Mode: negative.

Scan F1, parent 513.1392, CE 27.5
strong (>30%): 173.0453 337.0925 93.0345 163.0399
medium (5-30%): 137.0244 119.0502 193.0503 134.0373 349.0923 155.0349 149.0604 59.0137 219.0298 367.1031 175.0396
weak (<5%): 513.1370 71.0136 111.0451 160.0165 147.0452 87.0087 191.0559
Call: Level 3: related to the [M-H]- ion of 4,5-Diferuloylquinic acid, COc1cc(C=CC(=O)OC2CC(O)(C(=O)O)CC(O)C2OC(=O)C=Cc2ccc(O)c(OC)c2)ccc1O, with -CH2O (-30.0106 Da). 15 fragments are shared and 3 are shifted. Likely C26H26O11, observed as [M-H]-. The formula is firmer than the structure.
Peak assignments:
m/z 59.0137 C2H3O2-
m/z 71.0136 C3H3O2-
m/z 87.0087 C3H3O3-
m/z 93.0345 C6H5O-
m/z 111.0451 C6H7O2-
m/z 119.0502 C8H7O-
m/z 134.0373 C8H6O2-•
m/z 137.0244 C7H5O3-
m/z 149.0604 C9H9O2-
m/z 155.0349 C7H7O4-
m/z 163.0399 C9H7O3-
m/z 173.0453 C7H9O5-
m/z 175.0396 C10H7O3-
m/z 191.0559 C7H11O6-
m/z 193.0503 C10H9O4-
m/z 337.0925 C16H17O8-
m/z 349.0923 C17H17O8-
m/z 367.1031 C17H19O9-
m/z 513.1370 C26H25O11- precursor

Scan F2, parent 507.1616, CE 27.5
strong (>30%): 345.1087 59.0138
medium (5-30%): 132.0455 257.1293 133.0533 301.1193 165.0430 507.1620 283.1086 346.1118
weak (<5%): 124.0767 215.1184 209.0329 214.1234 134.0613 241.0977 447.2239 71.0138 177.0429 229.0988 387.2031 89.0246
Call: C23H27N2O11-; most likely C23H28N2O11 as [M-H]-. No structure assigned. Confidence 0.95.
Peak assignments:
m/z 59.0138 C2H3O2-
m/z 124.0767 C7H10NO-
m/z 132.0455 C8H6NO-
m/z 133.0533 C8H7NO-•
m/z 165.0430 C8H7NO3-•
m/z 215.1184 C13H15N2O-
m/z 257.1293 C15H17N2O2-
m/z 283.1086 C16H15N2O3-
m/z 301.1193 C16H17N2O4-
m/z 345.1087 C17H17N2O6-
m/z 507.1620 C23H27N2O11- precursor

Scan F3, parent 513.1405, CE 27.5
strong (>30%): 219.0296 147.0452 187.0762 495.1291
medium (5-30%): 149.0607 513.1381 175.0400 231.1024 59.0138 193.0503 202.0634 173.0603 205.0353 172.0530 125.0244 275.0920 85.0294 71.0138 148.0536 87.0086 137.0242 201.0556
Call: C26H25O11-; most likely C26H26O11 as [M-H]-. No structure assigned. Confidence 0.96.
Peak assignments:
m/z 59.0138 C2H3O2-
m/z 71.0138 C3H3O2-
m/z 85.0294 C4H5O2-
m/z 87.0086 C3H3O3-
m/z 125.0244 C6H5O3-
m/z 137.0242 C7H5O3-
m/z 147.0452 C9H7O2-
m/z 149.0607 C9H9O2-
m/z 173.0603 C11H9O2-
m/z 175.0400 C10H7O3-
m/z 187.0762 C12H11O2-
m/z 193.0503 C10H9O4-
m/z 201.0556 C12H9O3-
m/z 202.0634 C12H10O3-•
m/z 205.0353 C7H9O7-
m/z 219.0296 C11H7O5-
m/z 231.1024 C14H15O3-
m/z 275.0920 C15H15O5-
m/z 495.1291 C26H23O10- (H2O lost)
m/z 513.1381 C26H25O11- precursor

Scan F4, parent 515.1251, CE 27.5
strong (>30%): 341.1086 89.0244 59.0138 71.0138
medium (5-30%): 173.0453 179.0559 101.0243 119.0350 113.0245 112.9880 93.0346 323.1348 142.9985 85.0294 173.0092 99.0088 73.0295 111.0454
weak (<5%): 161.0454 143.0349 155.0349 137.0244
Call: The ion is C18H27O17-. Confidence 0.97.
Peak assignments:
m/z 59.0138 C2H3O2-
m/z 71.0138 C3H3O2-
m/z 73.0295 C3H5O2-
m/z 85.0294 C4H5O2-
m/z 89.0244 C3H5O3-
m/z 93.0346 C6H5O-
m/z 99.0088 C4H3O3-
m/z 101.0243 C4H5O3-
m/z 111.0454 C6H7O2-
m/z 112.9880 C4HO4-
m/z 113.0245 C5H5O3-
m/z 119.0350 C4H7O4-
m/z 142.9985 C5H3O5-
m/z 161.0454 C6H9O5-
m/z 173.0092 C6H5O6-
m/z 173.0453 C7H9O5-
m/z 179.0559 C6H11O6-
m/z 323.1348 C13H23O9-
m/z 341.1086 C12H21O11-

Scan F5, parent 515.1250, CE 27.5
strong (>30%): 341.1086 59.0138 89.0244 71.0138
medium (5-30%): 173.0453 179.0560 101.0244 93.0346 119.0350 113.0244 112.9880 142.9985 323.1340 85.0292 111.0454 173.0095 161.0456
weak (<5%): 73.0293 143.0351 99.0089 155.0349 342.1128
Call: The ion is C18H27O17-. Confidence 0.97.
Peak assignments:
m/z 59.0138 C2H3O2-
m/z 71.0138 C3H3O2-
m/z 73.0293 C3H5O2-
m/z 85.0292 C4H5O2-
m/z 89.0244 C3H5O3-
m/z 93.0346 C6H5O-
m/z 99.0089 C4H3O3-
m/z 101.0244 C4H5O3-
m/z 111.0454 C6H7O2-
m/z 112.9880 C4HO4-
m/z 113.0244 C5H5O3-
m/z 119.0350 C4H7O4-
m/z 142.9985 C5H3O5-
m/z 143.0351 C6H7O4-
m/z 155.0349 C7H7O4-
m/z 161.0456 C6H9O5-
m/z 173.0095 C6H5O6-
m/z 173.0453 C7H9O5-
m/z 179.0560 C6H11O6-
m/z 341.1086 C12H21O11-

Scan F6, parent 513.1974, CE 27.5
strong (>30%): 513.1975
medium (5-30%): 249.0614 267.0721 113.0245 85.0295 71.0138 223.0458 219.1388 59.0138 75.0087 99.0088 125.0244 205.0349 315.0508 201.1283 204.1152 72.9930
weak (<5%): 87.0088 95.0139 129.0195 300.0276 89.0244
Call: C24H33O12-; most likely C24H34O12 as [M-H]-. No structure assigned. Confidence 0.98.
Peak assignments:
m/z 59.0138 C2H3O2-
m/z 71.0138 C3H3O2-
m/z 72.9930 C2HO3-
m/z 75.0087 C2H3O3-
m/z 85.0295 C4H5O2-
m/z 87.0088 C3H3O3-
m/z 89.0244 C3H5O3-
m/z 95.0139 C5H3O2-
m/z 99.0088 C4H3O3-
m/z 113.0245 C5H5O3-
m/z 125.0244 C6H5O3-
m/z 129.0195 C5H5O4-
m/z 201.1283 C14H17O-
m/z 204.1152 C13H16O2-•
m/z 205.0349 C7H9O7-
m/z 219.1388 C14H19O2-
m/z 223.0458 C7H11O8-
m/z 249.0614 C9H13O8-
m/z 267.0721 C9H15O9-
m/z 513.1975 C24H33O12- precursor
Chance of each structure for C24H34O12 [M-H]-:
CC(C=CC1(O)C(C)=CC(=O)CC1(C)C)=CC(=O)OCC(O)COC1OC(C(=O)O)C(O)C(O)C1O (in silico) (7%)
CC(C=CC1(O)C(C)=CC(=O)CC1(C)C)=CC(=O)OCC(CO)OC1OC(C(=O)O)C(O)C(O)C1O (in silico) (5%)
none of these (88%)

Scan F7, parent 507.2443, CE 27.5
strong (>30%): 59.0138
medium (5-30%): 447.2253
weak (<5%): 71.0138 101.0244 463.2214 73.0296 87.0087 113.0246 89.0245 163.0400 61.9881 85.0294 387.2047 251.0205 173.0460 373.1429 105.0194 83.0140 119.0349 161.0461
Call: The ion is C23H39O12-. Confidence 1.00.
Peak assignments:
m/z 59.0138 C2H3O2-
m/z 71.0138 C3H3O2-
m/z 447.2253 C21H35O10- (C2H4O2 lost)

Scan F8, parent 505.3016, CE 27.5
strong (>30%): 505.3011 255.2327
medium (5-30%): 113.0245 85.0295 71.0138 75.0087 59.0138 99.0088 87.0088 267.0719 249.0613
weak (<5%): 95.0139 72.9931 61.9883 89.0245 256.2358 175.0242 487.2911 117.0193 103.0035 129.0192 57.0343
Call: C25H45O10-; most likely C25H46O10 as [M-H]-. No structure assigned. Class: Fatty Acyls. Confidence 0.99.
Peak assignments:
m/z 59.0138 C2H3O2-
m/z 71.0138 C3H3O2-
m/z 72.9931 C2HO3-
m/z 75.0087 C2H3O3-
m/z 85.0295 C4H5O2-
m/z 87.0088 C3H3O3-
m/z 89.0245 C3H5O3-
m/z 95.0139 C5H3O2-
m/z 99.0088 C4H3O3-
m/z 113.0245 C5H5O3-
m/z 175.0242 C6H7O6-
m/z 249.0613 C9H13O8-
m/z 255.2327 C16H31O2-
m/z 267.0719 C9H15O9-
m/z 505.3011 C25H45O10- precursor
Chance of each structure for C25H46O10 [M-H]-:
CCCCCCCCCCCCCCCC(=O)OCC(O)COC1OC(C(=O)O)C(O)C(O)C1O (in silico) (9%)
CCCCCCCCCCCCCCCC(=O)OCC(CO)OC1OC(C(=O)O)C(O)C(O)C1O (in silico) (5%)
none of these (86%)

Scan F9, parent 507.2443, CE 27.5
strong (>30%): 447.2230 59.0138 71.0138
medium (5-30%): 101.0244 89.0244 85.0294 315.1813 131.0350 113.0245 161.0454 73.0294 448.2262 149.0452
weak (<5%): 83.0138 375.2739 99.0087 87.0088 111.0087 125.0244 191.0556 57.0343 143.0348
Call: C23H39O12-; most likely C21H36O10 as [M+CH3COO]-. No structure assigned. Class: Prenol lipids. Confidence 0.96.
Peak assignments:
m/z 59.0138 C2H3O2-
m/z 71.0138 C3H3O2-
m/z 73.0294 C3H5O2-
m/z 83.0138 C4H3O2-
m/z 85.0294 C4H5O2-
m/z 89.0244 C3H5O3-
m/z 99.0087 C4H3O3-
m/z 101.0244 C4H5O3-
m/z 113.0245 C5H5O3-
m/z 131.0350 C5H7O4-
m/z 149.0452 C5H9O5-
m/z 161.0454 C6H9O5-
m/z 315.1813 C16H27O6-
m/z 447.2230 C21H35O10- (C2H4O2 lost)

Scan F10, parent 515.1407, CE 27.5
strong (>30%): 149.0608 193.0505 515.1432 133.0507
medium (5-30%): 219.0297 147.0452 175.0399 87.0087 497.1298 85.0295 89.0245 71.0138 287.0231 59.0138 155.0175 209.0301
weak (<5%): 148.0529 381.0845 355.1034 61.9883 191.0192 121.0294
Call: C22H27O14-; most likely C22H28O14 as [M-H]-. No structure assigned. Confidence 0.98.
Peak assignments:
m/z 59.0138 C2H3O2-
m/z 71.0138 C3H3O2-
m/z 85.0295 C4H5O2-
m/z 87.0087 C3H3O3-
m/z 89.0245 C3H5O3-
m/z 133.0507 C5H9O4-
m/z 147.0452 C9H7O2-
m/z 149.0608 C9H9O2-
m/z 175.0399 C10H7O3-
m/z 193.0505 C10H9O4-
m/z 209.0301 C6H9O8-
m/z 219.0297 C11H7O5-
m/z 355.1034 C16H19O9-
m/z 381.0845 C17H17O10-
m/z 497.1298 C22H25O13- (H2O lost)
m/z 515.1432 C22H27O14- precursor

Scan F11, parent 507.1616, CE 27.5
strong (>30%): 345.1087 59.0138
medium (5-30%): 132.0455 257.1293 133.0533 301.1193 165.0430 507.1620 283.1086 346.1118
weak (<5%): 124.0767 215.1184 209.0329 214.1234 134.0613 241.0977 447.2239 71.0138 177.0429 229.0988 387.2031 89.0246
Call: C23H27N2O11-; most likely C23H28N2O11 as [M-H]-. No structure assigned. Confidence 0.95.
Peak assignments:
m/z 59.0138 C2H3O2-
m/z 124.0767 C7H10NO-
m/z 132.0455 C8H6NO-
m/z 133.0533 C8H7NO-•
m/z 165.0430 C8H7NO3-•
m/z 215.1184 C13H15N2O-
m/z 257.1293 C15H17N2O2-
m/z 283.1086 C16H15N2O3-
m/z 301.1193 C16H17N2O4-
m/z 345.1087 C17H17N2O6-
m/z 507.1620 C23H27N2O11- precursor

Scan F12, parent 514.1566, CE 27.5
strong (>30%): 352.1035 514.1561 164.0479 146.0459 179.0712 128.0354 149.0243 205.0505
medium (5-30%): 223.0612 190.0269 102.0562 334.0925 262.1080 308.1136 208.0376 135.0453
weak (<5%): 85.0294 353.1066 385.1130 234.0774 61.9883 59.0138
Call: C22H28NO13-; most likely C22H29NO13 as [M-H]-. No structure assigned. Confidence 0.78.
Peak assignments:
m/z 59.0138 C2H3O2-
m/z 85.0294 C4H5O2-
m/z 102.0562 C4H8NO2-
m/z 128.0354 C5H6NO3-
m/z 135.0453 C8H7O2-
m/z 146.0459 C5H8NO4-
m/z 149.0243 C8H5O3-
m/z 164.0479 C9H8O3-•
m/z 179.0712 C10H11O3-
m/z 190.0269 C10H6O4-•
m/z 205.0505 C11H9O4-
m/z 223.0612 C11H11O5-
m/z 234.0774 C12H12NO4-
m/z 262.1080 C14H16NO4-
m/z 308.1136 C15H18NO6-
m/z 334.0925 C13H18O10-•
m/z 352.1035 C16H18NO8-
m/z 514.1561 C22H28NO13- precursor
